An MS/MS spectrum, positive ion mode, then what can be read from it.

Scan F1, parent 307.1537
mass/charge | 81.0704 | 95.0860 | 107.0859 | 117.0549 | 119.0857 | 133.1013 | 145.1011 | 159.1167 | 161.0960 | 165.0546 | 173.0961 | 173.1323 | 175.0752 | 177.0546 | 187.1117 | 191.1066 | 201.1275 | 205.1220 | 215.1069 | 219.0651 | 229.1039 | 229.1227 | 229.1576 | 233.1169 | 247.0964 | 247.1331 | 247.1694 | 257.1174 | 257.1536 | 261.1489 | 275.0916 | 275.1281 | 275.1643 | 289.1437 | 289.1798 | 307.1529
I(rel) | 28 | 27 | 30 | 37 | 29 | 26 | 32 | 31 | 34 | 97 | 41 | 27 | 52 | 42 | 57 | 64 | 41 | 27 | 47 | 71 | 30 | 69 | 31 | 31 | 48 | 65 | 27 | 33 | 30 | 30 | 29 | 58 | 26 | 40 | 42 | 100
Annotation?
Ion formula C17H23O5+; adduct and structure open. Eluted at 485 s.
Assigned peaks: 307.1529 = precursor; 289.1437 = C17H21O4+ (loss of H2O); 275.1281 = C16H19O4+ (loss of CH4O); 261.1489 = C16H21O3+ (loss of CH2O2); 257.1174 = C16H17O3+ (loss of CH6O2); 247.1331 = C15H19O3+ (loss of C2H4O2); 247.0964 = C14H15O4+ (loss of C3H8O); 233.1169 = C14H17O3+ (loss of C3H6O2); 229.1227 = C15H17O2+ (loss of C2H6O3); 219.0651 = C12H11O4+ (loss of C5H12O); 215.1069 = C14H15O2+ (loss of C3H8O3); 205.1220 = C13H17O2+ (loss of C4H6O3); 201.1275 = C14H17O+ (loss of C3H6O4); 191.1066 = C12H15O2+ (loss of C5H8O3); 187.1117 = C13H15O+ (loss of C4H8O4); 177.0546 = C10H9O3+ (loss of C7H14O2); 175.0752 = C11H11O2+ (loss of C6H12O3); 173.1323 = C13H17+ (loss of C4H6O5); 173.0961 = C12H13O+ (loss of C5H10O4); 165.0546 = C9H9O3+ (loss of C8H14O2); 161.0960 = C11H13O+ (loss of C6H10O4); 159.1167 = C12H15+ (loss of C5H8O5); 145.1011 = C11H13+ (loss of C6H10O5); 133.1013 = C10H13+ (loss of C7H10O5); 119.0857 = C9H11+ (loss of C8H12O5); 117.0549 = C5H9O3+ (loss of C12H14O2); 107.0859 = C8H11+; 95.0860 = C7H11+; 81.0704 = C6H9+

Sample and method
Source given for the study: environmental samples
Acquired on: Q Exactive
Preparation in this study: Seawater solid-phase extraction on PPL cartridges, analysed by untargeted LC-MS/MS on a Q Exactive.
Extract: PPL solid-phase extraction
Material: coastal sea water DOM
Project: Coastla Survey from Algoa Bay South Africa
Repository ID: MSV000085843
